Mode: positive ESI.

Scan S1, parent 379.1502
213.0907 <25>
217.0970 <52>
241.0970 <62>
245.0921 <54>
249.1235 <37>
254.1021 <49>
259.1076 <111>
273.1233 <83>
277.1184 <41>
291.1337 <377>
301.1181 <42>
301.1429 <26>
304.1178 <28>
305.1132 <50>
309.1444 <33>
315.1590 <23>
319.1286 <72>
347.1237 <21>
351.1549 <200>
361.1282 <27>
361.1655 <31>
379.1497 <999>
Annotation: Tentative composition C18H23N2O7+. RT = 5.6 min.
Annotated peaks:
m/z 213.0907 C14H13O2+ loss of C4H10N2O5
m/z 217.0970 C12H13N2O2+ loss of C6H10O5
m/z 241.0970 C14H13N2O2+ loss of C4H10O5
m/z 245.0921 C13H13N2O3+ loss of C5H10O4
m/z 249.1235 C13H17N2O3+ loss of C5H6O4
m/z 254.1021 C12H16NO5+ loss of C6H7NO2
m/z 259.1076 C14H15N2O3+ loss of C4H8O4
m/z 273.1233 C15H17N2O3+ loss of C3H6O4
m/z 277.1184 C14H17N2O4+ loss of C4H6O3
m/z 291.1337 C15H19N2O4+ loss of C3H4O3
m/z 301.1181 C16H17N2O4+ loss of C2H6O3
m/z 304.1178 C16H18NO5+ loss of C2H5NO2
m/z 305.1132 C15H17N2O5+ loss of C3H6O2
m/z 309.1444 C15H21N2O5+ loss of C3H2O2
m/z 319.1286 C16H19N2O5+ loss of C2H4O2
m/z 347.1237 C17H19N2O6+ loss of CH4O
m/z 351.1549 C17H23N2O6+ loss of CO
m/z 379.1497 precursor

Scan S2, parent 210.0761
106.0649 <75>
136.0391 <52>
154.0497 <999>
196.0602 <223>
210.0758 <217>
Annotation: The ion is C10H12NO4+. RT = 5.6 min.
Annotated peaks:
m/z 106.0649 C7H8N+ loss of C3H4O4
m/z 136.0391 C7H6NO2+ loss of C3H6O2
m/z 154.0497 C7H8NO3+ loss of C3H4O
m/z 196.0602 C9H10NO4+ loss of CH2
m/z 210.0758 precursor

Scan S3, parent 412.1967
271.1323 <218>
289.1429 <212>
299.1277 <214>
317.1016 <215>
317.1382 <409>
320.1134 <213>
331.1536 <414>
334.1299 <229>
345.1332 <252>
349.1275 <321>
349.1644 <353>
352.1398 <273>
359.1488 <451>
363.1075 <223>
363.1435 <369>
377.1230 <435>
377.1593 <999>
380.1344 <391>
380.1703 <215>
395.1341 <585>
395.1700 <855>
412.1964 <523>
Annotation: The ion is C20H30NO8+. RT = 5.6 min.
Annotated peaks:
m/z 271.1323 C17H19O3+ loss of C3H11NO5
m/z 289.1429 C17H21O4+ loss of C3H9NO4
m/z 299.1277 C18H19O4+ loss of C2H11NO4
m/z 317.1016 C17H17O6+ loss of C3H13NO2
m/z 317.1382 C18H21O5+ loss of C2H9NO3
m/z 331.1536 C19H23O5+ loss of CH7NO3
m/z 345.1332 C19H21O6+ loss of CH9NO2
m/z 349.1275 C18H21O7+ loss of C2H9NO
m/z 349.1644 C19H25O6+ loss of CH5NO2
m/z 359.1488 C20H23O6+ loss of 2 H2O + NH3
m/z 363.1435 C19H23O7+ loss of CH7NO
m/z 377.1593 C20H25O7+ loss of H2O + NH3
m/z 380.1703 C19H26NO7+ loss of CH4O
m/z 395.1700 C20H27O8+ loss of NH3
m/z 412.1964 precursor

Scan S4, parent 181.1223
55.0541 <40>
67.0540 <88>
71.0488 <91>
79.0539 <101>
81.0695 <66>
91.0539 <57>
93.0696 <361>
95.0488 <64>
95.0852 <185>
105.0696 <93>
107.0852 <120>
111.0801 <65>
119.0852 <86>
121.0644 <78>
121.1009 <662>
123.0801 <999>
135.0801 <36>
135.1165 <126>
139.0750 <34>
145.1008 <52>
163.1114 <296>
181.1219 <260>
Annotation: The ion is C11H17O2+. RT = 5.6 min.
Annotated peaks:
m/z 55.0541 C4H7+ loss of C7H10O2
m/z 67.0540 C5H7+ loss of C6H10O2
m/z 71.0488 C4H7O+ loss of C7H10O
m/z 79.0539 C6H7+ loss of C5H10O2
m/z 81.0695 C6H9+ loss of C5H8O2
m/z 91.0539 C7H7+ loss of C4H10O2
m/z 93.0696 C7H9+ loss of C4H8O2
m/z 95.0488 C6H7O+ loss of C5H10O
m/z 95.0852 C7H11+ loss of C4H6O2
m/z 105.0696 C8H9+ loss of C3H8O2
m/z 107.0852 C8H11+ loss of C3H6O2
m/z 111.0801 C7H11O+ loss of C4H6O
m/z 119.0852 C9H11+ loss of C2H6O2
m/z 121.0644 C8H9O+ loss of C3H8O
m/z 121.1009 C9H13+ loss of C2H4O2
m/z 123.0801 C8H11O+ loss of C3H6O
m/z 135.1165 C10H15+ loss of CH2O2
m/z 145.1008 C11H13+ loss of 2 H2O
m/z 163.1114 C11H15O+ loss of H2O
m/z 181.1219 precursor

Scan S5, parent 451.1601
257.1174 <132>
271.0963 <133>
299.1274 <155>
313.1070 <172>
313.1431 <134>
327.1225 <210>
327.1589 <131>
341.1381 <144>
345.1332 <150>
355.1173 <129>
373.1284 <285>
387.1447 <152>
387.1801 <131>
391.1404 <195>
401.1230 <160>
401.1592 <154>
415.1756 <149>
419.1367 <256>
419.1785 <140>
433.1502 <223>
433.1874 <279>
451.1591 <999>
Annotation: The ion is C22H27O10+. RT = 5.7 min.
Annotated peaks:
m/z 257.1174 C16H17O3+ loss of C6H10O7
m/z 271.0963 C16H15O4+ loss of C6H12O6
m/z 299.1274 C18H19O4+ loss of C4H8O6
m/z 313.1070 C18H17O5+ loss of C4H10O5
m/z 313.1431 C19H21O4+ loss of C3H6O6
m/z 327.1225 C19H19O5+ loss of C3H8O5
m/z 327.1589 C20H23O4+ loss of C2H4O6
m/z 341.1381 C20H21O5+ loss of C2H6O5
m/z 345.1332 C19H21O6+ loss of C3H6O4
m/z 355.1173 C20H19O6+ loss of C2H8O4
m/z 373.1284 C20H21O7+ loss of C2H6O3
m/z 401.1230 C21H21O8+ loss of CH6O2
m/z 451.1591 precursor

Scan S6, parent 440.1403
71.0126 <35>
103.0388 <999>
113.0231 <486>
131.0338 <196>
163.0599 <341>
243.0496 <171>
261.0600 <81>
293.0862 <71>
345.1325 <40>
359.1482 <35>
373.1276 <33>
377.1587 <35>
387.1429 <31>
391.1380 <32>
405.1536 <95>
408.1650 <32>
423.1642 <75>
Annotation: Ion C16H26NO13+, likely [M+NH4]+ of C16H22O13; structure open. RT = 5.7 min.
Annotated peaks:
m/z 103.0388 C4H7O3+
m/z 113.0231 C5H5O3+
m/z 131.0338 C5H7O4+
m/z 163.0599 C6H11O5+
m/z 243.0496 C10H11O7+ loss of C6H15NO6
m/z 261.0600 C10H13O8+ loss of C6H13NO5
m/z 293.0862 C11H17O9+ loss of C5H9NO4

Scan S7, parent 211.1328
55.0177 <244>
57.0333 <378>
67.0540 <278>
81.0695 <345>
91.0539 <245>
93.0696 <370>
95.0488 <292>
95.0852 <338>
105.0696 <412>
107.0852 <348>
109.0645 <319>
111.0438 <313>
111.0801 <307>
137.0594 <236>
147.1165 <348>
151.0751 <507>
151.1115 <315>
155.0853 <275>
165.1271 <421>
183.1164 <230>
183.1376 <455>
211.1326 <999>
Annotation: The ion is C12H19O3+. RT = 5.7 min.
Annotated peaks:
m/z 55.0177 C3H3O+ loss of C9H16O2
m/z 57.0333 C3H5O+ loss of C9H14O2
m/z 67.0540 C5H7+ loss of C7H12O3
m/z 81.0695 C6H9+ loss of C6H10O3
m/z 91.0539 C7H7+ loss of C5H12O3
m/z 93.0696 C7H9+ loss of C5H10O3
m/z 95.0488 C6H7O+ loss of C6H12O2
m/z 95.0852 C7H11+ loss of C5H8O3
m/z 105.0696 C8H9+ loss of C4H10O3
m/z 107.0852 C8H11+ loss of C4H8O3
m/z 109.0645 C7H9O+ loss of C5H10O2
m/z 111.0438 C6H7O2+ loss of C6H12O
m/z 111.0801 C7H11O+ loss of C5H8O2
m/z 137.0594 C8H9O2+ loss of C4H10O
m/z 147.1165 C11H15+ loss of CH2O2 + H2O
m/z 151.0751 C9H11O2+ loss of C3H8O
m/z 151.1115 C10H15O+ loss of C2H4O2
m/z 165.1271 C11H17O+ loss of CH2O2
m/z 183.1376 C11H19O2+ loss of CO
m/z 211.1326 precursor

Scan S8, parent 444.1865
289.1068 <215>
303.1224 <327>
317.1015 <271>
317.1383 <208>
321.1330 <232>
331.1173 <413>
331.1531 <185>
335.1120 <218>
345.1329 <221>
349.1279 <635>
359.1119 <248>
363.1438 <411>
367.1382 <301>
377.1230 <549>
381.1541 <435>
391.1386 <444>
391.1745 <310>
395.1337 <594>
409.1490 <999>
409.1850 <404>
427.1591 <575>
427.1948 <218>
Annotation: Ion C20H30NO10+, likely [M+NH4]+ of C20H26O10; structure open. RT = 5.7 min.
Annotated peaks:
m/z 303.1224 C17H19O5+ loss of C3H11NO5
m/z 317.1015 C17H17O6+ loss of C3H13NO4
m/z 317.1383 C18H21O5+ loss of C2H9NO5
m/z 321.1330 C17H21O6+ loss of C3H9NO4
m/z 331.1173 C18H19O6+ loss of C2H11NO4
m/z 331.1531 C19H23O5+ loss of CH7NO5
m/z 335.1120 C17H19O7+ loss of C3H11NO3
m/z 345.1329 C19H21O6+ loss of CH9NO4
m/z 349.1279 C18H21O7+ loss of C2H9NO3
m/z 359.1119 C19H19O7+ loss of CH11NO3
m/z 363.1438 C19H23O7+ loss of CH7NO3
m/z 367.1382 C18H23O8+ loss of C2H7NO2
m/z 377.1230 C19H21O8+ loss of CH9NO2
m/z 381.1541 C19H25O8+ loss of CH5NO2
m/z 391.1386 C20H23O8+ loss of 2 H2O + NH3
m/z 395.1337 C19H23O9+ loss of CH7NO
m/z 409.1490 C20H25O9+ loss of H2O + NH3
m/z 427.1591 C20H27O10+ loss of NH3

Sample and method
Acquired on: Orbitrap Fusion Lumos
Study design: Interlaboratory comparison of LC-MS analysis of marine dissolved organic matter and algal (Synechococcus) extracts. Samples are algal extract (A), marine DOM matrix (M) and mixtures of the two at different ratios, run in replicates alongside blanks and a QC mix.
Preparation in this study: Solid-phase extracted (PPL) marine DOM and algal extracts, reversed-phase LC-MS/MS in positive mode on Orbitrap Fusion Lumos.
Sample metadata: material: algal extract mixed with marine dissolved organic matter; method: positive mode, MS2, Orbitrap Fusion Lumos
Data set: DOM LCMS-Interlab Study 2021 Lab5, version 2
